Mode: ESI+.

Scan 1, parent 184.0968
strong (>30%): 98.0600 [C5H8NO+] 166.0861 [C9H12NO2+] 125.0597 [C7H9O2+] 138.0914 [C8H12NO+] 184.0965 [precursor] 87.0441 [C4H7O2+] 121.0648 [C8H9O+]
medium (5-30%): 84.9598 126.0913 [C7H12NO+] 109.0648 [C7H9O+] 139.0755 [C8H11O2+] 97.0648 [C6H9O+] 149.0597 [C9H9O2+] 95.0492 [C6H7O+] 93.0699 [C7H9+] 85.0285 [C4H5O2+] 113.9637 167.0700 [C9H11O3+] 117.9795 141.0547 [C7H9O3+] 99.0441 [C5H7O2+] 111.0804 [C7H11O+] 95.0855 [C7H11+] 123.0804 [C8H11O+] 85.0648 [C5H9O+] 79.0543 [C6H7+] 55.0183 [C3H3O+] 125.0964 [C8H13O+]
Assignment: Ion formula C9H14NO3+; adduct and structure open. RT = 0.7 min

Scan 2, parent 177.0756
strong (>30%): 141.0546 [C7H9O3+] 113.0596 [C6H9O2+] 109.0284 [C6H5O2+] 128.9506 117.0546 [C5H9O3+] 148.0968 146.9613 97.0648 [C6H9O+]
medium (5-30%): 127.0390 [C6H7O3+] 141.0908 99.0441 [C5H7O2+] 135.9454 55.9348 159.0920 160.0758 153.9558 158.0811 87.0441 [C4H7O2+] 104.0705 89.0597 [C4H9O2+] 153.9368 103.0390 [C4H7O3+] 85.0284 [C4H5O2+] 88.9684 88.0474 81.0335 [C5H5O+] 125.9613 73.0287 [C3H5O2+]
Assignment: Likely formula C7H12O5 ([M+H]+, ion C7H13O5+). RT = 0.8 min.
Structure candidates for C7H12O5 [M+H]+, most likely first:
- 3-Hydroxy-5-methoxy-3-methyl-5-oxopentanoic acid, COC(=O)CC(C)(O)CC(=O)O: 0.32
- none of these: 0.68

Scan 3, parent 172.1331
strong (>30%): 154.1226 [C9H16NO+] 172.1331 [precursor] 137.0961 [C9H13O+]
medium (5-30%): 149.9404 95.0855 [C7H11+] 118.0462 119.0855 [C9H11+] 155.1066 [C9H15O2+] 131.9297 148.9769 90.9032 55.0183 [C3H3O+]
weak (<5%): 109.1012 [C8H13+] 155.1257
Assignment: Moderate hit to gabapentin, NCC1(CC(=O)O)CCCCC1; C9H17NO2 as [M+H]+. The formula is firmer than the structure. RT = 0.9 min

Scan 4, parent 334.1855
strong (>30%): 316.1752 [C15H26NO6+] 334.1857 [precursor] 166.1227 [C10H16NO+]
medium (5-30%): 262.1434 [C15H20NO3+] 154.1226 [C9H16NO+] 298.1642 [C15H24NO5+] 280.1537 [C15H22NO4+] 317.1786 196.1331 [C11H18NO2+] 250.1436 [C14H20NO3+]
weak (<5%): 220.1332 [C13H18NO2+] 97.0284 [C5H5O2+]
Assignment: Likely formula C15H27NO7 ([M+H]+, ion C15H28NO7+). RT = 0.9 min

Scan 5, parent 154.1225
strong (>30%): 154.1226 [precursor] 137.0961 [C9H13O+]
medium (5-30%): 55.0183 [C3H3O+] 119.0855 [C9H11+] 113.9637 95.0855 [C7H11+] 109.1011 [C8H13+] 67.0545 [C5H7+] 136.1120 [C9H14N+] 93.0698 [C7H9+] 91.0542 [C7H7+] 109.0284 72.9374 95.0491 [C6H7O+]
weak (<5%): 131.9742 97.0647 [C6H9O+] 112.0757 [C6H10NO+] 126.1276 [C8H16N+] 109.0647 [C7H9O+] 81.0700 [C6H9+] 138.0994 99.0440 81.0336 [C5H5O+] 94.0652 [C6H8N+]
Assignment: Ion formula C9H16NO+; adduct and structure open. May be an in-source fragment. May be an in-source fragment of scan 3. RT = 0.9 min

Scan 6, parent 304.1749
strong (>30%): 286.1646 [C14H24NO5+] 304.1748 [precursor] 166.1227 [C10H16NO+] 154.1228 [C9H16NO+] 250.1439 [C14H20NO3+]
medium (5-30%): 268.1541 [C14H22NO4+] 143.1068 [C8H15O2+] 184.1334 [C10H18NO2+] 97.0284 [C5H5O2+] 116.0707 [C5H10NO2+] 220.1334 [C13H18NO2+] 208.1331 [C12H18NO2+] 100.0756 [C5H10NO+] 196.1330 [C11H18NO2+] 232.1339 [C14H18NO2+] 70.0656 [C4H8N+] 287.1672 125.0963 [C8H13O+] 146.0810 [C6H12NO3+] 86.0964 [C5H12N+] 95.0854 [C7H11+] 138.1275 [C9H16N+] 115.0865
weak (<5%): 172.0605 [C7H10NO4+] 151.0392 [C8H7O3+] 137.0596 [C8H9O2+] 245.0694 172.1327 [C9H18NO2+]
Assignment: Likely formula C14H25NO6 ([M+H]+, ion C14H26NO6+). RT = 1.0 min.
Structure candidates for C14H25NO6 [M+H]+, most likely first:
- O=C(O)CC1(CNCC2(O)OCC(O)C2O)CCCCC1 (in silico): 0.14
- CC(C)CC1CC(=O)N(CC2(O)OCC(O)C(O)C2O)C1: 0.03
- none of these: 0.83

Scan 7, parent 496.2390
strong (>30%): 316.1750 [C15H26NO6+] 166.1225 [C10H16NO+] 298.1640 [C15H24NO5+]
medium (5-30%): 167.0702 [C9H11O3+] 478.2265 [C21H36NO11+] 250.1436 [C14H20NO3+] 172.1331 [C9H18NO2+] 496.2407 [precursor] 154.1227 [C9H16NO+] 262.1439 [C15H20NO3+] 334.1860 [C15H28NO7+] 280.1548 97.0286 [C5H5O2+] 303.0856 437.2352 85.0286 [C4H5O2+] 61.0288 [C2H5O2+] 91.0388 [C3H7O3+] 317.1783
weak (<5%): 460.2141 232.1328 [C14H18NO2+]
Assignment: Likely formula C21H37NO12 ([M+H]+, ion C21H38NO12+). Class: Organooxygen compounds. RT = 1.0 min

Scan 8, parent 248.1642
strong (>30%): 248.1644 [precursor]
medium (5-30%): 70.0654 [C4H8N+] 233.1411 [C14H19NO2+•] 167.1068 [C10H15O2+]
weak (<5%): 85.0648 [C5H9O+] 195.1009 128.0705 [C6H10NO2+] 185.1172 125.0963 [C8H13O+] 178.0858 [C10H12NO2+] 149.0962 [C10H13O+] 121.1012 [C9H13+] 137.0599 [C8H9O2+] 109.0646 [C7H9O+] 153.0909 [C9H13O2+] 213.1122 81.0699 [C6H9+] 213.0756 95.0490 [C6H7O+] 111.0802 [C7H11O+] 135.0803 [C9H11O+] 141.0543 107.0853 [C8H11+] 73.0286 [C3H5O2+] 192.1025 [C11H14NO2+] 95.0856 [C7H11+] 124.0868 99.0439 [C5H7O2+]
Assignment: Ion formula C15H22NO2+; adduct and structure open. RT = 1.1 min

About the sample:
Source given for the study: environmental samples
Mass spectrometer: Q Exactive
Study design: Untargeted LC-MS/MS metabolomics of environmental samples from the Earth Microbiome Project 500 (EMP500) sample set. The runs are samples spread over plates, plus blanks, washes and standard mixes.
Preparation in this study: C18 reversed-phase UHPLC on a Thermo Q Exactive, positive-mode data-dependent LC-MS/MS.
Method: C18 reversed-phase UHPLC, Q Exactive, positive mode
Study: EMP 500 Metabolomics
